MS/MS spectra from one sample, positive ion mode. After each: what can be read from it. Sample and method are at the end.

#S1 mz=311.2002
57.071[43] (C4H9+);
71.086[61] (C5H11+);
81.070[38];
89.060[54];
100.112[41];
107.086[40];
109.065[39];
157.100[33];
195.117[115] (C15H15+);
213.091[48] (C14H13O2+ loss of C7H14);
223.112[999] (C16H15O+ loss of C5H12O);
224.115[149];
237.128[46] (C17H17O+ loss of C4H10O);
241.122[336] (C16H17O2+ loss of C5H10);
293.189[502];
294.192[117];
311.200[882] (C21H27O2+ precursor)
Identity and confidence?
[M+H]+ of C21H26O2: Cannabinol, CCCCCc1cc(O)c2c(c1)OC(C)(C)c1ccc(C)cc1-2, or an isomer much like it. Class: Benzopyrans. (p = 0.98). Elutes at 14.0 min.
Structure candidates for C21H26O2 [M+H]+, most likely first: Cannabinol, CCCCCc1cc(O)c2c(c1)OC(C)(C)c1ccc(C)cc1-2 0.37; Cannabinodiol, C=C(C)c1ccc(C)cc1-c1c(O)cc(CCCCC)cc1O 0.05; 6,6,10-trimethyl-3-pentylbenzo[c]chromen-1-ol, CCCCCc1cc(O)c2c(c1)OC(C)(C)c1cccc(C)c1-2 0.04; not listed 0.54

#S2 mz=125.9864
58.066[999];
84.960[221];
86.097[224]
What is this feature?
Not annotated. Elutes at 14.0 min.

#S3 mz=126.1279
58.066[999] (C3H8N+ loss of C5H8);
84.960[170];
86.097[257] (C5H12N+ loss of C3H4);
102.971[43];
126.128[278] (C8H16N+ precursor)
Annotation?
Composition C8H16N+; not identified further. Possibly formed in the source. (p = 0.98). Elutes at 13.9 min.

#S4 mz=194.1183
58.066[139] (C3H8N+);
71.952[78];
89.060[389];
98.060[94] (C5H8NO+ loss of C6H8O);
128.019[61];
129.020[241];
130.017[305];
133.086[65];
135.044[340] (C8H7O2+ loss of C3H9N);
148.027[91];
194.117[999] (C11H16NO2+ precursor)
What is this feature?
Likely formula C11H15NO2 ([M+H]+, ion C11H16NO2+). (p = 0.91). Elutes at 14.0 min.
Structure candidates for C11H15NO2 [M+H]+, most likely first: CNC(C)Cc1cccc(C(=O)O)c1 (in silico) 0.07; 1,3-Benzodioxolylbutanamine, CCC(N)Cc1ccc2c(c1)OCO2 0.04; not listed 0.89

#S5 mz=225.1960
58.066[35];
69.045[54] (C3H5N2+);
93.070[39];
95.061[45] (C5H7N2+);
113.964[31];
121.065[41] (C8H9O+);
159.969[34];
165.054[79];
207.185[999] (C13H23N2+ loss of H2O);
208.189[122];
225.196[561] (C13H25N2O+ precursor)
Which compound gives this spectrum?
Likely formula C13H24N2O ([M+H]+, ion C13H25N2O+). (p = 0.96). Elutes at 14.0 min.
Structure candidates for C13H24N2O [M+H]+, most likely first: 1-(1H-imidazol-2-yl)decan-1-ol, CCCCCCCCCC(O)c1ncc[nH]1 0.36; 1-(1H-imidazol-2-yl)decan-2-ol, CCCCCCCCC(O)Cc1ncc[nH]1 0.12; CCCCCCCCCC(O)c1cnc[nH]1 (in silico) 0.04; not listed 0.48

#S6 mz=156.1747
53.039[9] (C4H5+);
55.055[22] (C4H7+);
58.066[94] (C3H8N+ loss of C7H14);
69.071[32] (C5H9+ loss of C5H13N);
72.081[26] (C4H10N+ loss of C6H12);
74.097[26] (C4H12N+ loss of C6H10);
83.086[24] (C6H11+ loss of C4H11N);
86.097[9] (C5H12N+ loss of C5H10);
95.050[36];
95.086[24];
100.112[9] (C6H14N+ loss of C4H8);
102.091[14];
105.045[9];
126.128[65] (C8H16N+ loss of C2H6);
140.143[69] (C9H18N+ loss of CH4);
141.000[9];
141.152[31];
156.175[999] (C10H22N+ precursor)
What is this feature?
Composition C10H22N+; not identified further. (p = 1.00). Elutes at 14.0 min.
Structure candidates for C10H22N [M]+, most likely first: 1,1,4,4-tetramethylazepan-1-ium, CC1(C)CCC[N+](C)(C)CC1 0.10; 1,1,2,2,3,3-hexamethylpyrrolidin-1-ium, CC1(C)CC[N+](C)(C)C1(C)C 0.04; not listed 0.86

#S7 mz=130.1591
57.071[194] (C4H9+ loss of C4H11N);
58.066[24] (C3H8N+ loss of C5H12);
72.081[21] (C4H10N+ loss of C4H10);
74.097[42] (C4H12N+ loss of C4H8);
75.056[12];
85.102[375] (C6H13+ loss of C2H7N);
86.105[17];
103.087[40];
130.159[999] (C8H20N+ precursor)
Best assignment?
Composition C8H20N+; not identified further. Class: Organonitrogen compounds. (p = 0.97). Elutes at 13.8 min.

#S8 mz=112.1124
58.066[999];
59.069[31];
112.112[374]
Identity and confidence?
No annotation. Elutes at 13.8 min.

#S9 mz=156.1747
53.039[5] (C4H5+);
55.055[24] (C4H7+);
58.066[81] (C3H8N+ loss of C7H14);
69.071[28] (C5H9+ loss of C5H13N);
72.082[23] (C4H10N+ loss of C6H12);
74.097[26] (C4H12N+ loss of C6H10);
83.086[17] (C6H11+ loss of C4H11N);
95.050[26];
95.086[17];
100.112[17] (C6H14N+ loss of C4H8);
105.045[6];
112.076[7];
125.003[6];
126.128[62] (C8H16N+ loss of C2H6);
140.143[63] (C9H18N+ loss of CH4);
141.000[18];
141.151[22];
156.175[999] (C10H22N+ precursor)
Which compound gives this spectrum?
Composition C10H22N+; not identified further. (p = 1.00). Elutes at 13.8 min.
Structure candidates for C10H22N [M]+, most likely first: 1,1,4,4-tetramethylazepan-1-ium, CC1(C)CCC[N+](C)(C)CC1 0.10; 1,1,2,2,3,3-hexamethylpyrrolidin-1-ium, CC1(C)CC[N+](C)(C)C1(C)C 0.04; not listed 0.86

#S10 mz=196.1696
55.055[563] (C4H7+);
78.023[649];
79.055[529] (C6H7+);
81.070[999] (C6H9+);
83.086[994] (C6H11+);
95.086[635] (C7H11+);
107.086[580] (C8H11+ loss of C4H11NO);
158.016[583];
158.154[675] (C9H20NO+ loss of C3H2)
Annotation?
Composition C12H22NO+; not identified further. (p = 0.95). Elutes at 14.1 min.
Structure candidates for C12H21NO [M+H]+, most likely first: C=CCCCCCCCC(=O)NC=C (in silico) 0.07; N-prop-2-ynylnonanamide, C#CCNC(=O)CCCCCCCC 0.06; not listed 0.87

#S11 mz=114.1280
55.055[54] (C4H7+ loss of C3H9N);
56.058[6];
58.066[5] (C3H8N+ loss of C4H8);
69.071[68] (C5H9+ loss of C2H7N);
70.066[16] (C4H8N+ loss of C3H8);
71.086[18] (C5H11+ loss of C2H5N);
79.055[8];
97.102[24] (C7H13+ loss of NH3);
114.128[999] (C7H16N+ precursor)
Annotation?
Likely formula C7H15N ([M+H]+, ion C7H16N+). (p = 0.99). Elutes at 13.8 min.
Structure candidates for C7H15N [M+H]+, most likely first: Azocane, C1CCCNCCC1 0.10; 2,6-Dimethylpiperidine, CC1CCCC(C)N1 0.04; hept-6-en-1-amine, C=CCCCCCN 0.03; N-ethenyl-3-methylbutan-1-amine, C=CNCCC(C)C 0.03; not listed 0.80

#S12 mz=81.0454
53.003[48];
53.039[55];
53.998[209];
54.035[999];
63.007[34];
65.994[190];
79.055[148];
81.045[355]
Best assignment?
No confident match or formula. Elutes at 14.1 min.

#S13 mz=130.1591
53.003[12];
57.071[214] (C4H9+ loss of C4H11N);
58.066[43] (C3H8N+ loss of C5H12);
72.081[60] (C4H10N+ loss of C4H10);
74.097[22] (C4H12N+ loss of C4H8);
75.056[13];
85.102[338] (C6H13+ loss of C2H7N);
86.105[17];
103.087[43];
112.115[10];
130.159[999] (C8H20N+ precursor)
What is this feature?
Composition C8H20N+; not identified further. Class: Organonitrogen compounds. (p = 0.97). Elutes at 14.0 min.

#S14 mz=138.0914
55.055[36];
56.966[318];
69.045[302];
92.050[64] (C6H6N+ loss of C2H6O);
93.070[66] (C7H9+ loss of CH3NO);
95.086[59] (C7H11+ loss of HNCO);
98.097[74];
99.105[61];
109.053[675] (C6H7NO+•);
110.060[999] (C6H8NO+ loss of C2H4);
111.064[74];
121.040[388];
121.065[32];
138.091[659] (C8H12NO+ precursor)
What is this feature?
Likely formula C8H11NO ([M+H]+, ion C8H12NO+). (p = 0.95). Elutes at 14.0 min.
Structure candidates for C8H11NO [M+H]+, most likely first: 4-(ethylamino)phenol, CCNc1ccc(O)cc1 0.15; not listed 0.85

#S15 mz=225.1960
69.045[56] (C3H5N2+);
93.070[45] (C7H9+);
95.061[46] (C5H7N2+);
117.980[34];
121.065[33];
159.969[37];
165.054[67];
207.185[999] (C13H23N2+ loss of H2O);
208.189[152];
225.196[545] (C13H25N2O+ precursor)
What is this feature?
Likely formula C13H24N2O ([M+H]+, ion C13H25N2O+). (p = 0.96). Elutes at 13.8 min.
Structure candidates for C13H24N2O [M+H]+, most likely first: 1-(1H-imidazol-2-yl)decan-1-ol, CCCCCCCCCC(O)c1ncc[nH]1 0.36; 1-(1H-imidazol-2-yl)decan-2-ol, CCCCCCCCC(O)Cc1ncc[nH]1 0.12; CCCCCCCCCC(O)c1cnc[nH]1 (in silico) 0.04; not listed 0.48

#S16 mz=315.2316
81.070[290] (C6H9+);
93.070[558] (C7H9+);
107.086[173] (C8H11+);
109.102[186] (C8H13+);
123.044[113] (C7H7O2+);
123.117[139] (C9H15+);
135.117[583] (C10H15+);
181.122[212] (C11H17O2+);
193.122[999] (C12H17O2+);
194.125[146];
207.138[133] (C13H19O2+);
221.153[144] (C14H21O2+ loss of C7H10);
231.138[95] (C15H19O2+ loss of C6H12);
233.154[196] (C15H21O2+ loss of C6H10);
235.169[197] (C15H23O2+ loss of C6H8);
259.169[362] (C17H23O2+ loss of C4H8);
260.173[86];
315.231[964] (C21H31O2+ precursor)
Identity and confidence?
Likely formula C21H30O2 ([M+H]+, ion C21H31O2+). (p = 0.95). Elutes at 13.8 min.
Structure candidates for C21H30O2 [M+H]+, most likely first: delta9-Tetrahydrocannabinol, CCCCCc1cc(O)c2c(c1)OC(C)(C)C1CCC(C)=CC21 0.21; Cannabidiol, C=C(C)C1CCC(C)=CC1c1c(O)cc(CCCCC)cc1O 0.19; Isotetrahydrocannabinol, C=C(C)C1CCC2(C)CC1c1c(O)cc(CCCCC)cc1O2 0.04; C=C(C)C1CCC=C(C)C1c1c(O)cc(CCCCC)cc1O 0.04; CC=CC1CCC(C)=CC1c1c(O)cc(CCCCC)cc1O 0.04; not listed 0.48

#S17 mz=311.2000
57.071[31];
71.086[109] (C5H11+);
89.060[40];
95.086[30];
100.112[61];
135.116[36];
195.116[50] (C15H15+);
213.092[31];
223.111[999] (C16H15O+ loss of C5H12O);
224.114[199];
237.128[53] (C17H17O+ loss of C4H10O);
241.121[351] (C16H17O2+ loss of C5H10);
242.126[63];
293.188[321];
294.193[58];
311.200[795] (C21H27O2+ precursor)
Best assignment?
[M+H]+ of C21H26O2: Cannabinol, CCCCCc1cc(O)c2c(c1)OC(C)(C)c1ccc(C)cc1-2, or an isomer much like it. Class: Benzopyrans. (p = 0.98). Elutes at 13.8 min.
Structure candidates for C21H26O2 [M+H]+, most likely first: Cannabinol, CCCCCc1cc(O)c2c(c1)OC(C)(C)c1ccc(C)cc1-2 0.36; Cannabinodiol, C=C(C)c1ccc(C)cc1-c1c(O)cc(CCCCC)cc1O 0.05; 6,6,10-trimethyl-3-pentylbenzo[c]chromen-1-ol, CCCCCc1cc(O)c2c(c1)OC(C)(C)c1cccc(C)c1-2 0.04; not listed 0.55

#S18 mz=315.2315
69.071[88] (C5H9+);
81.070[297] (C6H9+);
93.070[495] (C7H9+);
107.086[176] (C8H11+);
109.101[163] (C8H13+);
123.117[154] (C9H15+);
135.117[578] (C10H15+);
181.122[197] (C11H17O2+);
193.122[986] (C12H17O2+);
194.126[146];
207.138[127] (C13H19O2+);
221.154[126] (C14H21O2+ loss of C7H10);
231.139[88];
233.154[191] (C15H21O2+ loss of C6H10);
235.169[245] (C15H23O2+ loss of C6H8);
259.169[371] (C17H23O2+ loss of C4H8);
260.172[99];
315.231[999] (C21H31O2+ precursor)
Annotation?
Likely formula C21H30O2 ([M+H]+, ion C21H31O2+). (p = 0.95). Elutes at 14.0 min.
Structure candidates for C21H30O2 [M+H]+, most likely first: delta9-Tetrahydrocannabinol, CCCCCc1cc(O)c2c(c1)OC(C)(C)C1CCC(C)=CC21 0.21; Cannabidiol, C=C(C)C1CCC(C)=CC1c1c(O)cc(CCCCC)cc1O 0.19; Isotetrahydrocannabinol, C=C(C)C1CCC2(C)CC1c1c(O)cc(CCCCC)cc1O2 0.04; C=C(C)C1CCC=C(C)C1c1c(O)cc(CCCCC)cc1O 0.04; CC=CC1CCC(C)=CC1c1c(O)cc(CCCCC)cc1O 0.04; not listed 0.48

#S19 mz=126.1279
55.055[31];
58.066[999] (C3H8N+ loss of C5H8);
59.069[32];
84.081[33];
84.960[190];
86.097[224] (C5H12N+ loss of C3H4);
102.971[33];
126.128[293] (C8H16N+ precursor)
Identity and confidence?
Composition C8H16N+; not identified further. Possibly formed in the source. (p = 0.98). Elutes at 14.1 min.

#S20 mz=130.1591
53.003[18];
57.071[228] (C4H9+ loss of C4H11N);
58.066[66] (C3H8N+ loss of C5H12);
58.074[14];
61.077[12];
72.082[78] (C4H10N+ loss of C4H10);
74.097[43] (C4H12N+ loss of C4H8);
75.056[17];
85.102[384] (C6H13+ loss of C2H7N);
86.097[13];
86.105[25];
103.087[65];
130.159[999] (C8H20N+ precursor)
Annotation?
Composition C8H20N+; not identified further. Class: Organonitrogen compounds. (p = 0.97). Elutes at 13.9 min.

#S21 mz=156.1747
53.039[108] (C4H5+);
57.071[92] (C4H9+ loss of C6H13N);
58.066[159] (C3H8N+ loss of C7H14);
70.066[123] (C4H8N+ loss of C6H14);
72.045[56];
74.097[137] (C4H12N+ loss of C6H10);
84.081[107] (C5H10N+ loss of C5H12);
95.050[482];
95.086[373];
100.112[221] (C6H14N+ loss of C4H8);
102.092[219];
105.045[133];
112.076[102];
125.003[170];
126.128[999] (C8H16N+ loss of C2H6);
140.143[833] (C9H18N+ loss of CH4);
141.000[265];
141.151[451]
Annotation?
Composition C10H22N+; not identified further. (p = 0.98). Elutes at 14.0 min.

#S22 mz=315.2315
69.070[104] (C5H9+);
81.071[276] (C6H9+);
93.070[485] (C7H9+);
107.086[183] (C8H11+);
109.102[141] (C8H13+);
123.044[101] (C7H7O2+);
123.117[113] (C9H15+);
135.117[695] (C10H15+);
181.122[168] (C11H17O2+);
193.122[995] (C12H17O2+);
194.126[114];
207.138[135] (C13H19O2+);
221.154[169] (C14H21O2+ loss of C7H10);
231.138[95] (C15H19O2+ loss of C6H12);
233.154[198] (C15H21O2+ loss of C6H10);
235.169[197] (C15H23O2+ loss of C6H8);
259.169[417] (C17H23O2+ loss of C4H8);
315.231[999] (C21H31O2+ precursor)
Annotation?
Likely formula C21H30O2 ([M+H]+, ion C21H31O2+). (p = 0.95). Elutes at 13.9 min.
Structure candidates for C21H30O2 [M+H]+, most likely first: delta9-Tetrahydrocannabinol, CCCCCc1cc(O)c2c(c1)OC(C)(C)C1CCC(C)=CC21 0.21; Cannabidiol, C=C(C)C1CCC(C)=CC1c1c(O)cc(CCCCC)cc1O 0.19; Isotetrahydrocannabinol, C=C(C)C1CCC2(C)CC1c1c(O)cc(CCCCC)cc1O2 0.04; C=C(C)C1CCC=C(C)C1c1c(O)cc(CCCCC)cc1O 0.04; CC=CC1CCC(C)=CC1c1c(O)cc(CCCCC)cc1O 0.04; not listed 0.48

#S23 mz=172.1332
58.066[178];
67.055[455] (C5H7+);
72.045[79];
74.061[726];
83.086[94] (C6H11+ loss of C3H7NO2);
86.061[161];
89.071[137];
99.081[277] (C6H11O+ loss of C3H7NO);
100.113[500];
109.101[999] (C8H13+ loss of CH5NO2);
110.105[95];
112.112[66];
126.091[180];
130.159[73];
144.139[79];
148.977[74];
155.107[129] (C9H15O2+ loss of NH3);
172.133[113] (C9H18NO2+ precursor)
What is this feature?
Composition C9H18NO2+; not identified further. (p = 1.00). Elutes at 13.9 min.

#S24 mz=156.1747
53.039[90] (C4H5+);
57.071[74] (C4H9+ loss of C6H13N);
58.066[165] (C3H8N+ loss of C7H14);
70.066[74] (C4H8N+ loss of C6H14);
74.097[146] (C4H12N+ loss of C6H10);
95.050[419];
95.086[310];
98.097[92] (C6H12N+ loss of C4H10);
100.113[152] (C6H14N+ loss of C4H8);
102.092[211];
105.045[115];
112.076[88];
125.003[154];
126.128[999] (C8H16N+ loss of C2H6);
127.131[85];
140.143[823] (C9H18N+ loss of CH4);
141.000[199];
141.151[395]
Annotation?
Composition C10H22N+; not identified further. (p = 0.98). Elutes at 13.9 min.

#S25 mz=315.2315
69.071[108] (C5H9+);
81.070[250] (C6H9+);
93.070[427] (C7H9+);
107.086[155] (C8H11+);
109.101[157] (C8H13+);
123.117[149] (C9H15+);
135.117[564] (C10H15+);
181.122[180] (C11H17O2+);
193.122[886] (C12H17O2+);
194.126[91];
207.137[127] (C13H19O2+);
221.154[160] (C14H21O2+ loss of C7H10);
231.138[118] (C15H19O2+ loss of C6H12);
233.154[223] (C15H21O2+ loss of C6H10);
235.169[216] (C15H23O2+ loss of C6H8);
247.169[64] (C16H23O2+ loss of C5H8);
259.169[426] (C17H23O2+ loss of C4H8);
315.231[999] (C21H31O2+ precursor)
Identity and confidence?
Likely formula C21H30O2 ([M+H]+, ion C21H31O2+). (p = 0.95). Elutes at 14.1 min.
Structure candidates for C21H30O2 [M+H]+, most likely first: delta9-Tetrahydrocannabinol, CCCCCc1cc(O)c2c(c1)OC(C)(C)C1CCC(C)=CC21 0.21; Cannabidiol, C=C(C)C1CCC(C)=CC1c1c(O)cc(CCCCC)cc1O 0.19; Isotetrahydrocannabinol, C=C(C)C1CCC2(C)CC1c1c(O)cc(CCCCC)cc1O2 0.04; C=C(C)C1CCC=C(C)C1c1c(O)cc(CCCCC)cc1O 0.04; CC=CC1CCC(C)=CC1c1c(O)cc(CCCCC)cc1O 0.04; not listed 0.48

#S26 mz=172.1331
58.066[210];
67.055[500] (C5H7+);
72.045[98];
74.061[716];
83.086[108] (C6H11+ loss of C3H7NO2);
86.061[150];
88.953[89];
89.072[145];
95.086[72] (C7H11+ loss of C2H7NO2);
99.081[280] (C6H11O+ loss of C3H7NO);
100.112[500];
109.101[999] (C8H13+ loss of CH5NO2);
110.105[94];
126.092[186];
130.159[85];
144.138[78];
155.107[123] (C9H15O2+ loss of NH3);
172.133[138] (C9H18NO2+ precursor)
What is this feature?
Composition C9H18NO2+; not identified further. (p = 1.00). Elutes at 14.1 min.

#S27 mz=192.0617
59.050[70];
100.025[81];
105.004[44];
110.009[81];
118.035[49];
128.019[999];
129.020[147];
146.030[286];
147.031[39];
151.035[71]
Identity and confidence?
No annotation. Elutes at 13.9 min.

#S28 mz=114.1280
55.055[66] (C4H7+ loss of C3H9N);
58.066[9] (C3H8N+ loss of C4H8);
69.071[73] (C5H9+ loss of C2H7N);
70.066[25] (C4H8N+ loss of C3H8);
70.074[5];
71.086[17] (C5H11+ loss of C2H5N);
79.055[7];
97.101[24] (C7H13+ loss of NH3);
98.097[6] (C6H12N+ loss of CH4);
114.128[999] (C7H16N+ precursor)
What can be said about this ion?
Likely formula C7H15N ([M+H]+, ion C7H16N+). (p = 0.99). Elutes at 14.0 min.
Structure candidates for C7H15N [M+H]+, most likely first: Azocane, C1CCCNCCC1 0.10; 2,6-Dimethylpiperidine, CC1CCCC(C)N1 0.04; hept-6-en-1-amine, C=CCCCCCN 0.03; N-ethenyl-3-methylbutan-1-amine, C=CNCCC(C)C 0.03; not listed 0.80

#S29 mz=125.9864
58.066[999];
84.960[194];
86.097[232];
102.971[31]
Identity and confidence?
Not annotated. Elutes at 13.8 min.

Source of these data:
Organism listed for the study: Water
Run details: method: in-house method, reversed-phase LC-HRMS; material: drinking water passive sampler extract
Tags: Network
Accession: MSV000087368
